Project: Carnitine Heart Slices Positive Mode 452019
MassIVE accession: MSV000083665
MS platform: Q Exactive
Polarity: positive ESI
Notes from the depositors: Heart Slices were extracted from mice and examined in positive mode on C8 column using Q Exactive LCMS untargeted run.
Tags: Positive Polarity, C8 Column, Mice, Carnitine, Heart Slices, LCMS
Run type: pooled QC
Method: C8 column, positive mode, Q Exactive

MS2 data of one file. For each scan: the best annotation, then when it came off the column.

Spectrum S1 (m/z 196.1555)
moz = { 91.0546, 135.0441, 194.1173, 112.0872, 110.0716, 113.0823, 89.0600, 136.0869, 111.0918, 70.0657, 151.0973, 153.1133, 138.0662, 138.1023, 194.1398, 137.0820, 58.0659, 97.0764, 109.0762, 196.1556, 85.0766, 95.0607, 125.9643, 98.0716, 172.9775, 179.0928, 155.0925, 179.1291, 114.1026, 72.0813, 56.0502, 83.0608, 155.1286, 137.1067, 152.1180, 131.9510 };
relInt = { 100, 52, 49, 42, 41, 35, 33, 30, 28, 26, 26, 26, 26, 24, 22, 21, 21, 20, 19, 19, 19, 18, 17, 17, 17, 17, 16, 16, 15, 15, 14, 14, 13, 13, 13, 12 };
assignment = ["", "", "", "C5H10N3+ (loss of C4H8N2)", "C5H8N3+ (loss of C4H10N2)", "C4H9N4+ (loss of C5H9N)", "", "C7H10N3+ (loss of C2H8N2)", "C6H11N2+ (loss of C3H7N3)", "C4H8N+", "C7H11N4+ (loss of C2H7N)", "C7H13N4+ (loss of C2H5N)", "", "C7H12N3+ (loss of C2H6N2)", "", "C6H9N4+ (loss of C3H9N)", "C3H8N+", "C5H9N2+ (loss of C4H9N3)", "C6H9N2+ (loss of C3H9N3)", "C9H18N5+ (precursor)", "C4H9N2+", "C5H7N2+", "", "C4H8N3+ (loss of C5H10N2)", "", "", "", "C9H15N4+ (loss of NH3)", "C5H12N3+ (loss of C4H6N2)", "C4H10N+", "C3H6N+", "C4H7N2+", "C7H15N4+ (loss of C2H3N)", "", "C8H14N3+ (loss of CH4N2)", ""]
Spectrum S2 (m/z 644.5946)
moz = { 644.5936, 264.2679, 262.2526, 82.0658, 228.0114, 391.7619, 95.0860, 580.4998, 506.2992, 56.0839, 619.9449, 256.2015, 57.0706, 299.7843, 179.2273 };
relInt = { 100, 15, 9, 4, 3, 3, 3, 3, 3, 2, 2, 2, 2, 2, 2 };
assignment = ["C40H79NNaO3+ (precursor)", "C16H35NNa+", "C18H32N+", "C5H8N+", "", "", "C7H11+", "", "", "", "", "", "C4H9+", "", ""]
Spectrum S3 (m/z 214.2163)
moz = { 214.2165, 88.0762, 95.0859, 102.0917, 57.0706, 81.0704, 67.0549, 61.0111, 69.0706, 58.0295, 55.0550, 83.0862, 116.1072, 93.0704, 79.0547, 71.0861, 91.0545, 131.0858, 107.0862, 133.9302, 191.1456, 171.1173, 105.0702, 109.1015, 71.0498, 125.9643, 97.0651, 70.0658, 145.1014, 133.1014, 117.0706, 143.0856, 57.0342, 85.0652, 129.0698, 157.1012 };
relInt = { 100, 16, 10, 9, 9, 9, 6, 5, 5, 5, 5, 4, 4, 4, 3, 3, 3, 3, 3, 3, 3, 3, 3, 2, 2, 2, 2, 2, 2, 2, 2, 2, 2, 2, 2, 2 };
assignment = ["C13H28NO+ (precursor)", "C4H10NO+", "C7H11+", "C5H12NO+", "C4H9+", "C6H9+", "C5H7+", "", "C5H9+", "C2H4NO+", "C4H7+", "C6H11+", "C6H14NO+ (loss of C7H14)", "C7H9+", "C6H7+", "C5H11+", "", "", "C8H11+", "", "", "", "", "C8H13+", "C4H7O+", "", "C6H9O+", "C4H8N+", "", "", "", "", "C3H5O+", "C5H9O+", "", ""]
Spectrum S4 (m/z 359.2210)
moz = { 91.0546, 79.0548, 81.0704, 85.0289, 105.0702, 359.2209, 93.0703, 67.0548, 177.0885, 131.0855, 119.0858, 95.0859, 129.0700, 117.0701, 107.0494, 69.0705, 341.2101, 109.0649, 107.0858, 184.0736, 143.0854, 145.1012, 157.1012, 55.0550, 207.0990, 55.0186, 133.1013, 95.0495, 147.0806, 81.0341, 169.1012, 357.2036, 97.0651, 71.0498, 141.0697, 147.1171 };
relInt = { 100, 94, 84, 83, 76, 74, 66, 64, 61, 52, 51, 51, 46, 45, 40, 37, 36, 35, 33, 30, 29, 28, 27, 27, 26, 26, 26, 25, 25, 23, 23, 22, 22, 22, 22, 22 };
assignment = ["C7H7+", "C6H7+", "C6H9+", "", "C8H9+", "C22H31O4+ (precursor)", "C7H9+", "C5H7+", "", "C10H11+", "C9H11+", "C7H11+", "C10H9+", "C9H9+", "C7H7O+", "", "", "C7H9O+", "C8H11+", "", "C11H11+", "C11H13+", "C12H13+", "C4H7+", "", "C3H3O+", "C10H13+", "C6H7O+", "C10H11O+", "", "C13H13+", "", "C6H9O+", "", "C11H9+", "C11H15+"]
Spectrum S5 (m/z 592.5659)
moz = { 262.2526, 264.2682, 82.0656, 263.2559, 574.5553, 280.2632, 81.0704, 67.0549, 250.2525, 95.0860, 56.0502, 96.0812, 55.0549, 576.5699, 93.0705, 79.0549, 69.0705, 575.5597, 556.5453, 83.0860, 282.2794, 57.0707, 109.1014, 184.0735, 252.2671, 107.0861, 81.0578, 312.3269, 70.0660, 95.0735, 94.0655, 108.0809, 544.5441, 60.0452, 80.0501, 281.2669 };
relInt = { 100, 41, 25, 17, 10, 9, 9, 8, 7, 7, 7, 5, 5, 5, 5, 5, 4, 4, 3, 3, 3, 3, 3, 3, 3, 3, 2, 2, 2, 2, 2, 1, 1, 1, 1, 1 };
assignment = ["C18H32N+", "C18H34N+", "C5H8N+", "", "C38H72NO2+ (loss of H2O)", "C18H34NO+", "C6H9+", "C5H7+", "C17H32N+", "C7H11+", "C3H6N+", "C6H10N+", "C4H7+", "", "C7H9+", "C6H7+", "C5H9+", "", "", "", "", "", "", "", "", "", "", "", "", "", "", "", "", "", "", ""]
Spectrum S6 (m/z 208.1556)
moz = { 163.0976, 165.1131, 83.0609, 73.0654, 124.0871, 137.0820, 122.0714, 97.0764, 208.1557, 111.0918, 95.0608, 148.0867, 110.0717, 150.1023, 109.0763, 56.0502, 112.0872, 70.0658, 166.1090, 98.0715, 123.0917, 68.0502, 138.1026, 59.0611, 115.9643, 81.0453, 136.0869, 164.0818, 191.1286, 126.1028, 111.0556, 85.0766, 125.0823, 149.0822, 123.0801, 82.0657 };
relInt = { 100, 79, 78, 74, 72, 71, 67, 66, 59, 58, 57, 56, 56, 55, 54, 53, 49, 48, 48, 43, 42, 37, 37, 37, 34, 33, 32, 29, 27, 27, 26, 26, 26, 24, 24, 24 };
assignment = ["C8H11N4+ (loss of C2H7N)", "C8H13N4+ (loss of C2H5N)", "C4H7N2+", "", "C6H10N3+ (loss of C4H8N2)", "C6H9N4+ (loss of C4H9N)", "C6H8N3+ (loss of C4H10N2)", "C5H9N2+", "C10H18N5+ (precursor)", "C6H11N2+ (loss of C4H7N3)", "C5H7N2+", "C8H10N3+ (loss of C2H8N2)", "C5H8N3+ (loss of C5H10N2)", "C8H12N3+ (loss of C2H6N2)", "C6H9N2+ (loss of C4H9N3)", "C3H6N+", "C5H10N3+ (loss of C5H8N2)", "C4H8N+", "C7H12N5+ (loss of C3H6)", "C4H8N3+", "C7H11N2+ (loss of C3H7N3)", "C4H6N+", "C7H12N3+ (loss of C3H6N2)", "C2H7N2+", "", "C4H5N2+", "C7H10N3+ (loss of C3H8N2)", "", "", "C6H12N3+ (loss of C4H6N2)", "", "C4H9N2+", "C5H9N4+ (loss of C5H9N)", "C7H9N4+ (loss of C3H9N)", "C6H9N3+•", "C5H8N+"]
Spectrum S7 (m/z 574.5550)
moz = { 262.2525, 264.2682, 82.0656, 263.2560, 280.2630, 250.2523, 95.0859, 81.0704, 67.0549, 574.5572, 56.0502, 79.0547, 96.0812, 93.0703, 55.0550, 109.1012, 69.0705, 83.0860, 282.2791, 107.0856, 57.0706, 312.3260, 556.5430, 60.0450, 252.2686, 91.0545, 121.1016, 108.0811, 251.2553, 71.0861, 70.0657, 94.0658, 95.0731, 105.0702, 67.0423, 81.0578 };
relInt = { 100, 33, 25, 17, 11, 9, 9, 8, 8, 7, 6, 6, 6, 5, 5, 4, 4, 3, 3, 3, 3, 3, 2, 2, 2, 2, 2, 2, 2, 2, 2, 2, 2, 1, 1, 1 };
assignment = ["C18H32N+", "C18H34N+", "C5H8N+", "", "C18H34NO+", "", "C7H11+", "C6H9+", "C5H7+", "C38H72NO2+ (precursor)", "C3H6N+", "C6H7+", "C6H10N+", "C7H9+", "C4H7+", "", "", "", "", "", "", "", "", "", "", "", "", "", "", "", "", "", "", "", "", ""]
Spectrum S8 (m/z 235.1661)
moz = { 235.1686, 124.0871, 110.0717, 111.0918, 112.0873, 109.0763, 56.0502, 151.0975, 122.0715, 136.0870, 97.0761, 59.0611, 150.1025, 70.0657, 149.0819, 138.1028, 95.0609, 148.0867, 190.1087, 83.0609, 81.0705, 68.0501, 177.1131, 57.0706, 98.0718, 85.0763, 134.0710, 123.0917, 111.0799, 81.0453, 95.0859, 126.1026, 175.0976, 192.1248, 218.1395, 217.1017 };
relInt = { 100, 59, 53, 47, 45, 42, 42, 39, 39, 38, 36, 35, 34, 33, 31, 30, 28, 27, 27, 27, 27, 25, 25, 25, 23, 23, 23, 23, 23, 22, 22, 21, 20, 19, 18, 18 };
assignment = ["C11H19N6+ (precursor)", "C6H10N3+", "C5H8N3+", "C6H11N2+", "C5H10N3+", "C6H9N2+", "C3H6N+", "C7H11N4+ (loss of C4H8N2)", "C6H8N3+", "C7H10N3+ (loss of C4H9N3)", "C5H9N2+", "C2H7N2+", "C8H12N3+ (loss of C3H7N3)", "C4H8N+", "C7H9N4+ (loss of C4H10N2)", "C7H12N3+ (loss of C4H7N3)", "C5H7N2+", "C8H10N3+ (loss of C3H9N3)", "C9H12N5+ (loss of C2H7N)", "C4H7N2+", "C6H9+", "C4H6N+", "", "C4H9+", "C4H8N3+", "C4H9N2+", "C7H8N3+", "C7H11N2+", "", "C4H5N2+", "C7H11+", "C6H12N3+", "C9H11N4+ (loss of C2H8N2)", "C9H14N5+ (loss of C2H5N)", "", ""]
Spectrum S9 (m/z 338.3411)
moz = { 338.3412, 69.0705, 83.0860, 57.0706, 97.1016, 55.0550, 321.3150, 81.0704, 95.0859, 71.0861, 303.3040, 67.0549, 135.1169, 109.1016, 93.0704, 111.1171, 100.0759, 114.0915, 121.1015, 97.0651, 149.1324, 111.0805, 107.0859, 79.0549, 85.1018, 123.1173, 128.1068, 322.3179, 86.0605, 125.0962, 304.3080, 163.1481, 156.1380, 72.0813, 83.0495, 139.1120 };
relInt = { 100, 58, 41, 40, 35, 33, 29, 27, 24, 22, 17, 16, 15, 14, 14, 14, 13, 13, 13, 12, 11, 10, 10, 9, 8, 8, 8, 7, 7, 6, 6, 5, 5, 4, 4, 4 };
assignment = ["C22H44NO+ (precursor)", "C5H9+", "C6H11+", "C4H9+", "C7H13+", "C4H7+", "C22H41O+ (loss of NH3)", "C6H9+", "C7H11+", "C5H11+", "", "C5H7+", "C10H15+", "C8H13+", "C7H9+", "C8H15+", "C5H10NO+", "C6H12NO+", "C9H13+", "C6H9O+", "C11H17+", "C7H11O+", "C8H11+", "C6H7+", "C6H13+", "C9H15+", "C7H14NO+", "", "C4H8NO+", "C8H13O+", "", "C12H19+", "C9H18NO+", "C4H10N+", "C5H7O+", "C9H15O+"]
Spectrum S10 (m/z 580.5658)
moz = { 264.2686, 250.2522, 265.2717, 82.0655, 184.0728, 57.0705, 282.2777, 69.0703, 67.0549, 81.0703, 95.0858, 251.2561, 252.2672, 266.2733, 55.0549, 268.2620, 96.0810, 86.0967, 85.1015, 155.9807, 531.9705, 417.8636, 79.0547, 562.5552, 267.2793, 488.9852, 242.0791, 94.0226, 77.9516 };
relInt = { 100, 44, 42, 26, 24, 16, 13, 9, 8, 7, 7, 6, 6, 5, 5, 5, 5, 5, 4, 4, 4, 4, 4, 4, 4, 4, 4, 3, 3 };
assignment = ["C18H34N+", "", "", "C5H8N+", "", "C4H9+", "", "C5H9+", "C5H7+", "C6H9+", "C7H11+", "", "", "", "C4H7+", "", "C6H10N+", "C5H12N+", "C6H13+", "", "", "", "", "", "", "", "", "", ""]
Spectrum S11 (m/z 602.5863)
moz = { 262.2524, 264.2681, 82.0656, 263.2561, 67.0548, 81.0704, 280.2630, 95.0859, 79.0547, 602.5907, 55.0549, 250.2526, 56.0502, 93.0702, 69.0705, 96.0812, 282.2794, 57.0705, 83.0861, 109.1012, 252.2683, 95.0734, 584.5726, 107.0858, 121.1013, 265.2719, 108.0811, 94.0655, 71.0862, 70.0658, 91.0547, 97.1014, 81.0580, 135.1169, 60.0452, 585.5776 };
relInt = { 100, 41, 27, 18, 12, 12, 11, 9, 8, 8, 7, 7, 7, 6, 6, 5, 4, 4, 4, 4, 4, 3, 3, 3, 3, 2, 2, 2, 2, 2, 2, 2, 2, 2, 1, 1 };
assignment = ["C18H32N+", "C18H34N+", "C5H8N+", "", "C5H7+", "C6H9+", "C18H34NO+", "C7H11+", "C6H7+", "C40H76NO2+ (precursor)", "C4H7+", "C17H32N+", "C3H6N+", "C7H9+", "C5H9+", "C6H10N+", "C18H36NO+", "C4H9+", "C6H11+", "", "", "", "", "", "", "", "", "", "", "", "", "", "", "", "", ""]

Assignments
S1 (196.1555): Ion formula C9H18N5+; adduct and structure open. Another ion of the same compound would help confirm this. It comes off at 3.87 min.
S2 (644.5946): Lipid Cer 40:1;O2 (C40H79NO3, [M+Na]+); chains and positions are not fixed. Another ion of the same compound would help confirm this. Estimated probability 0.90. It comes off at 5.39 min.
S3 (214.2163): Ion formula C13H28NO+; adduct and structure open. It comes off at 2.92 min.
S4 (359.2210): Tentative: Canrenoic acid (C22H30O4, [M+H]+), CC12CCC(=O)C=C1C=CC1C2CCC2(C)C1CCC2(O)CCC(=O)O, or a close isomer. It comes off at 2.71 min.
S5 (592.5659): Lipid: Cer 38:2;O2 (C38H73NO3, [M+H]+). Only the total of carbons and double bonds is known. It comes off at 4.60 min.
S6 (208.1556): Ion formula C10H18N5+; adduct and structure open. Another ion of the same compound would help confirm this. Estimated probability 0.92. It comes off at 5.21 min.
S7 (574.5550): [M+H-H2O]+ of Cer 38:2;O2, C38H73NO3 (rule-based lipid annotation). Only the total of carbons and double bonds is known. It comes off at 4.49 min.
S8 (235.1661): Ion formula C11H19N6+; adduct and structure open. Another ion of the same compound would help confirm this. Estimated probability 0.97. It comes off at 4.92 min.
S9 (338.3411): Ion formula C22H44NO+; adduct and structure open. Likely class: Fatty Acyls. Estimated probability 1.00. It comes off at 4.28 min.
S10 (580.5658): Ion C37H74NO3+, likely [M+H]+ of C37H73NO3; structure open. Likely class: Sphingolipids. It comes off at 4.73 min.
S11 (602.5863): [M+H-H2O]+ of Cer 40:2;O2, C40H77NO3 (rule-based lipid annotation). It comes off at 4.89 min.
